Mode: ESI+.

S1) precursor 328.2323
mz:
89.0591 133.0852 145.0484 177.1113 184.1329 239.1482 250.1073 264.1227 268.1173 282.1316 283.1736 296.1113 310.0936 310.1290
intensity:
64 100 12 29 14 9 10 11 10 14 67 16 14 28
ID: C14H34NO7+; most likely C14H30O7 as [M+NH4]+. No structure assigned. Likely class: Organooxygen compounds. Estimated probability 0.92. tR 2.7 min.
Annotated peaks: 283.1736 = C12H27O7+ (C2H7N lost) | 239.1482 = C10H23O6+ (C4H11NO lost) | 177.1113 = C8H17O4+ | 145.0484 = C6H9O4+ | 133.0852 = C6H13O3+ | 89.0591 = C4H9O2+

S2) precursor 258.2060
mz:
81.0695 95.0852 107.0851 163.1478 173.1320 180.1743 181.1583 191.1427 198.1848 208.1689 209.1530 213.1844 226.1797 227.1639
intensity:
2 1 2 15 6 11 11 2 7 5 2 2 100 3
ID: C14H28NO3+; most likely C14H27NO3 as [M+H]+. No structure assigned. Likely class: Fatty Acyls. Estimated probability 0.97. tR 8.1 min.
Annotated peaks: 226.1797 = C13H24NO2+ (CH4O lost) | 208.1689 = C13H22NO+ (CH6O2 lost) | 198.1848 = C12H24NO+ (C2H4O2 lost) | 181.1583 = C12H21O+ (C2H7NO2 lost) | 180.1743 = C12H22N+ (C2H6O3 lost) | 173.1320 = C13H17+ (CH11NO3 lost) | 163.1478 = C12H19+ (C2H9NO3 lost)
Ranked candidates for C14H27NO3 [M+H]+: 0.09 COC(=O)CCCCCCCCCCCC(N)=O (in silico) | 0.03 14-amino-14-oxotetradecanoic acid, NC(=O)CCCCCCCCCCCCC(=O)O (in silico) | 0.88 none of these

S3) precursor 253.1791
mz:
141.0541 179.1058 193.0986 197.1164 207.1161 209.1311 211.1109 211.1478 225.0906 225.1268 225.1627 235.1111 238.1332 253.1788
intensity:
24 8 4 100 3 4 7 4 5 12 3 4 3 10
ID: C15H25O3+; most likely C15H24O3 as [M+H]+. No structure assigned. Estimated probability 0.93. tR 9.0 min.
Annotated peaks: 253.1788 = precursor | 197.1164 = C11H17O3+ (C4H8 lost) | 179.1058 = C11H15O2+ (C4H10O lost) | 141.0541 = C7H9O3+

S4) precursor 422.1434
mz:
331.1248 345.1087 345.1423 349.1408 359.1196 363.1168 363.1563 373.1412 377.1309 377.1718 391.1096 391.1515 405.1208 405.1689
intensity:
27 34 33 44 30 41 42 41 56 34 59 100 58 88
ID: Unassigned. tR 3.5 min.

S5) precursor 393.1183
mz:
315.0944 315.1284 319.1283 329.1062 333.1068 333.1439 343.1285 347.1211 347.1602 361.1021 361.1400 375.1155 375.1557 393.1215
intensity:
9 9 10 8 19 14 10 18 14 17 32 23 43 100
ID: Not annotated. tR 3.2 min.

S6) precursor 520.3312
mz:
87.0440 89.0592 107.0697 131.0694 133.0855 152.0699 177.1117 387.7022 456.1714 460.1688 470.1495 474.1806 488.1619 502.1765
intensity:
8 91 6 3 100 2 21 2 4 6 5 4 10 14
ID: Best structure, with high confidence: undecaethylene glycol, OCCOCCOCCOCCOCCOCCOCCOCCOCCOCCOCCO (C22H46O12, [M+NH4]+). Likely class: Organooxygen compounds. Estimated probability 0.93. tR 3.8 min.
Annotated peaks: 177.1117 = C8H17O4+ (*CCOCCOCCOCCO) | 133.0855 = C6H13O3+ (*CCOCCOCCO) | 107.0697 = C4H11O3+ (*OCCOCCO) | 89.0592 = C4H9O2+ (*CCOCCO) | 87.0440 = C4H7O2+
Ranked candidates for C22H46O12 [M+NH4]+: 0.93 undecaethylene glycol, OCCOCCOCCOCCOCCOCCOCCOCCOCCOCCOCCO | 0.07 none of these

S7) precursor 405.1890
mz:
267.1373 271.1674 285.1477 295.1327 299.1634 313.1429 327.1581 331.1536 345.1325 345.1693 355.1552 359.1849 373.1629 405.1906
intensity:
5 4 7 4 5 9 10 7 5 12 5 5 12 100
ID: C22H29O7+; most likely C22H28O7 as [M+H]+. No structure assigned. Estimated probability 0.90. tR 8.0 min.
Annotated peaks: 405.1906 = precursor | 373.1629 = C21H25O6+ (CH4O lost) | 359.1849 = C21H27O5+ (CH2O2 lost) | 345.1693 = C20H25O5+ (C2H4O2 lost) | 345.1325 = C19H21O6+ (C3H8O lost) | 331.1536 = C19H23O5+ (C3H6O2 lost) | 327.1581 = C20H23O4+ (C2H6O3 lost) | 313.1429 = C19H21O4+ (C3H8O3 lost) | 299.1634 = C19H23O3+ | 295.1327 = C19H19O3+ | 285.1477 = C18H21O3+ | 271.1674 = C18H23O2+ | 267.1373 = C18H19O2+

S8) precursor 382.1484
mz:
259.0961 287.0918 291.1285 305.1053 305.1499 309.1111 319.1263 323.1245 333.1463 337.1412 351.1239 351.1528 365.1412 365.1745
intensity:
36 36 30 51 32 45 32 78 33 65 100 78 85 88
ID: Not annotated. tR 4.0 min.

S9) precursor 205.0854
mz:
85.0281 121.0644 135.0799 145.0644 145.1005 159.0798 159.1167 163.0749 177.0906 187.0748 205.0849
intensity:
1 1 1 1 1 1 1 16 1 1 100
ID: Composition C12H13O3+; not identified further. Estimated probability 0.99. tR 6.7 min.
Annotated peaks: 205.0849 = precursor | 187.0748 = C12H11O2+ (H2O lost) | 177.0906 = C11H13O2+ (CO lost) | 163.0749 = C10H11O2+ (C2H2O lost) | 145.0644 = C10H9O+ (C2H4O2 lost) | 135.0799 = C9H11O+ (C3H2O2 lost) | 121.0644 = C8H9O+ (C4H4O2 lost) | 85.0281 = C4H5O2+

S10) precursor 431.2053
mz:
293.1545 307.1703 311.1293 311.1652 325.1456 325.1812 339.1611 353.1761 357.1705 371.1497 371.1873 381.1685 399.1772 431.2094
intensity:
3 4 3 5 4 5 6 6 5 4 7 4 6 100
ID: Unassigned. tR 8.3 min.

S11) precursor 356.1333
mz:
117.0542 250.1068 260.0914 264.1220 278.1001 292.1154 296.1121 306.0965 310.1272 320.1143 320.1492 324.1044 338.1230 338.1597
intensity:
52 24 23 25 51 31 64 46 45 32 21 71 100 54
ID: C16H22NO8+; most likely C16H21NO8 as [M+H]+. No structure assigned. Estimated probability 0.91. tR 3.4 min.
Annotated peaks: 338.1230 = C16H20NO7+ (H2O lost) | 310.1272 = C15H20NO6+ (CH2O2 lost) | 306.0965 = C15H16NO6+ (CH6O2 lost) | 296.1121 = C14H18NO6+ (C2H4O2 lost) | 278.1001 = C14H16NO5+ (C2H6O3 lost) | 264.1220 = C14H18NO4+ (C2H4O4 lost) | 260.0914 = C14H14NO4+ (C2H8O4 lost) | 250.1068 = C13H16NO4+ | 117.0542 = C5H9O3+

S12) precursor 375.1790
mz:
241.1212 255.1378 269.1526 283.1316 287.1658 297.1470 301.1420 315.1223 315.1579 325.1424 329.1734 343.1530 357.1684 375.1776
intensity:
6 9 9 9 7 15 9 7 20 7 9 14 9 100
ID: Composition C21H27O6+; not identified further. Estimated probability 0.98. tR 8.1 min.
Annotated peaks: 375.1776 = precursor | 357.1684 = C21H25O5+ (H2O lost) | 343.1530 = C20H23O5+ (CH4O lost) | 329.1734 = C20H25O4+ (CH2O2 lost) | 325.1424 = C20H21O4+ (CH6O2 lost) | 315.1579 = C19H23O4+ (C2H4O2 lost) | 315.1223 = C18H19O5+ (C3H8O lost) | 301.1420 = C18H21O4+ (C3H6O2 lost) | 297.1470 = C19H21O3+ (C2H6O3 lost) | 283.1316 = C18H19O3+ (C3H8O3 lost) | 269.1526 = C18H21O2+ | 255.1378 = C17H19O2+ | 241.1212 = C16H17O2+

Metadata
Source given for the study: environmental samples
MS platform: Q Exactive
Study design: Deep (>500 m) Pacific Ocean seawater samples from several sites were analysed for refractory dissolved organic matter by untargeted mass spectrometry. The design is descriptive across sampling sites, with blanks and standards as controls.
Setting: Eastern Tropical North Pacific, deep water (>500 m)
Material: deep seawater dissolved organic matter
Title: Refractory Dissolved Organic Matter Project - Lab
